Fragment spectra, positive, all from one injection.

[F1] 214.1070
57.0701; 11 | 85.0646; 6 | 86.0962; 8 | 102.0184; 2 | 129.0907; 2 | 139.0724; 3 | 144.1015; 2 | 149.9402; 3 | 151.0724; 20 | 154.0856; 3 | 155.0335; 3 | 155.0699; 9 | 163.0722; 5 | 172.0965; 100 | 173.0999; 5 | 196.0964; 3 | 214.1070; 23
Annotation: Composition C10H16NO4+; not identified further. It comes off at 0.9 min.
Peaks: m/z 214.1070 C10H16NO4+ (precursor); m/z 172.0965 C8H14NO3+ (C2H2O lost); m/z 155.0699 C8H11O3+ (C2H5NO lost); m/z 86.0962 C5H12N+ (C5H4O4 lost); m/z 85.0646 C5H9O+ (C5H7NO3 lost); m/z 57.0701 C4H9+ (C6H7NO4 lost)

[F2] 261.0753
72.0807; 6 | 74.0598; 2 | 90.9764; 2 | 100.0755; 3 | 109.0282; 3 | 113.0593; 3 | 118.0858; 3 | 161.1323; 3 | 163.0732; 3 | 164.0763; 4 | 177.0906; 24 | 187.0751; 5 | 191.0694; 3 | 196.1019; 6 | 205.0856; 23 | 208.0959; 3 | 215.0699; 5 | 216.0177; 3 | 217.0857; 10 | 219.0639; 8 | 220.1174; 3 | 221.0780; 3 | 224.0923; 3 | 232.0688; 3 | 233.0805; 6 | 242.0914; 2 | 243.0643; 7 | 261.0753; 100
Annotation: Composition C14H13O5+; not identified further. It comes off at 0.9 min.
Structure candidates for C14H12O5 [M+H]+, most likely first: COc1cc(O)c2c(=O)oc3c(c2c1)C(=O)CC3C (0.05); 1-deoxyrubralactone, COc1cc(O)c2c(=O)oc3c(c2c1)C(C)CC3=O (0.05); 6-hydroxy-2,3,8-trimethyl-4-oxochromene-5,7-dicarbaldehyde, Cc1oc2c(C)c(C=O)c(O)c(C=O)c2c(=O)c1C (0.04); not listed (0.86)
Peaks: m/z 261.0753 C14H13O5+ (precursor); m/z 243.0643 C14H11O4+ (H2O lost); m/z 233.0805 C13H13O4+ (CO lost); m/z 219.0639 C12H11O4+ (C2H2O lost); m/z 217.0857 C13H13O3+ (CO2 lost); m/z 215.0699 C13H11O3+ (CH2O2 lost); m/z 205.0856 C12H13O3+ (C2O2 lost); m/z 191.0694 C11H11O3+ (C3H2O2 lost); m/z 187.0751 C12H11O2+ (C2H2O3 lost); m/z 177.0906 C11H13O2+ (C3O3 lost); m/z 113.0593 C6H9O2+ (C8H4O3 lost); m/z 109.0282 C6H5O2+ (C8H8O3 lost)

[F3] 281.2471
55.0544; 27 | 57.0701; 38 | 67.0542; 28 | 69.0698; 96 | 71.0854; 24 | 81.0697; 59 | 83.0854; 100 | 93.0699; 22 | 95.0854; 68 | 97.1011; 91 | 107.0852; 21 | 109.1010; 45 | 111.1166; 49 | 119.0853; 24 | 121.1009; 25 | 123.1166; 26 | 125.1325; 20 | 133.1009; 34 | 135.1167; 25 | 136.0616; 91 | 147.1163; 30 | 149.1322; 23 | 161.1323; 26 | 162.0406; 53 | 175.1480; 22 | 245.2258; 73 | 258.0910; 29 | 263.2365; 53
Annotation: FA 18:2, C18H32O2, [M+H]+ (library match). It comes off at 0.9 min.
Peaks: m/z 263.2365 C18H31O+ (H2O lost); m/z 245.2258 C18H29+ (2 H2O lost); m/z 149.1322 C11H17+ (C7H16O2 lost); m/z 135.1167 C10H15+ (C8H18O2 lost); m/z 125.1325 C9H17+ (C9H16O2 lost); m/z 123.1166 C9H15+ (C9H18O2 lost); m/z 119.0853 C9H11+ (C9H22O2 lost); m/z 111.1166 C8H15+ (C10H18O2 lost); m/z 109.1010 C8H13+ (C10H20O2 lost); m/z 107.0852 C8H11+ (C10H22O2 lost); m/z 97.1011 C7H13+ (C11H20O2 lost); m/z 95.0854 C7H11+ (C11H22O2 lost); m/z 93.0699 C7H9+ (C11H24O2 lost); m/z 83.0854 C6H11+ (C12H22O2 lost); m/z 81.0697 C6H9+; m/z 71.0854 C5H11+; m/z 69.0698 C5H9+; m/z 67.0542 C5H7+; m/z 57.0701 C4H9+

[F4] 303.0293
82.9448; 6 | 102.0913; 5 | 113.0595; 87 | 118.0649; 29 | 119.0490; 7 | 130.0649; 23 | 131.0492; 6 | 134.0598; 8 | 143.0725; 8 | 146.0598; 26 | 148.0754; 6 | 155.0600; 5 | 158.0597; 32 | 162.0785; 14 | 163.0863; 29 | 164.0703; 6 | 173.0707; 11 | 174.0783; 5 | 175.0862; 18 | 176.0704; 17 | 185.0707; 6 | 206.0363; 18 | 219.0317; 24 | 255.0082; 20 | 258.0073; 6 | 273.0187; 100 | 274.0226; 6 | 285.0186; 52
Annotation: C12H13Cl2N2O3+; most likely C12H12Cl2N2O3 as [M+H]+. No structure assigned. It comes off at 0.9 min.
Peaks: m/z 285.0186 C12H11Cl2N2O2+ (H2O lost); m/z 273.0187 C11H11Cl2N2O2+ (CH2O lost); m/z 258.0073 C11H10Cl2NO2+ (CH3NO lost); m/z 255.0082 C11H9Cl2N2O+ (CH4O2 lost); m/z 219.0317 C11H8ClN2O+ (CH5ClO2 lost); m/z 206.0363 C11H9ClNO+ (CH4ClNO2 lost); m/z 185.0707 C11H9N2O+ (CH4Cl2O2 lost); m/z 176.0704 C10H10NO2+ (C2H3Cl2NO lost); m/z 175.0862 C10H11N2O+ (C2H2Cl2O2 lost); m/z 173.0707 C10H9N2O+ (C2H4Cl2O2 lost); m/z 164.0703 C9H10NO2+ (C3H3Cl2NO lost); m/z 163.0863 C9H11N2O+ (C3H2Cl2O2 lost); m/z 162.0785 C9H10N2O+•; m/z 158.0597 C10H8NO+ (C2H5Cl2NO2 lost); m/z 155.0600 C10H7N2+ (C2H6Cl2O3 lost); m/z 148.0754 C9H10NO+ (C3H3Cl2NO2 lost); m/z 146.0598 C9H8NO+ (C3H5Cl2NO2 lost); m/z 134.0598 C8H8NO+ (C4H5Cl2NO2 lost); m/z 131.0492 C9H7O+ (C3H6Cl2N2O2 lost); m/z 130.0649 C9H8N+ (C3H5Cl2NO3 lost); m/z 119.0490 C8H7O+ (C4H6Cl2N2O2 lost); m/z 118.0649 C8H8N+ (C4H5Cl2NO3 lost); m/z 113.0595 C6H9O2+ (C6H4Cl2N2O lost); m/z 82.9448 CHCl2+

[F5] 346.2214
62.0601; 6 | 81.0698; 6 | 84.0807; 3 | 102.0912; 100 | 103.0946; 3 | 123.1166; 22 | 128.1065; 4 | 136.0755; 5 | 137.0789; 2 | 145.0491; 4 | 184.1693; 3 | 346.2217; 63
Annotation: Composition C17H32NO6+; not identified further. It comes off at 0.8 min.
Peaks: m/z 346.2217 C17H32NO6+ (precursor); m/z 145.0491 C6H9O4+; m/z 136.0755 C8H10NO+; m/z 128.1065 C7H14NO+; m/z 123.1166 C9H15+; m/z 102.0912 C5H12NO+; m/z 81.0698 C6H9+; m/z 62.0601 C2H8NO+

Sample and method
Organism or sample type: Alternaria
Instrument: Q Exactive
Sample: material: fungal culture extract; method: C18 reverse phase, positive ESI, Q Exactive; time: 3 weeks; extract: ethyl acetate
Data set: Chemical and Genetic Fungal Diversity
Tags: LCMS, ALTERNARIA
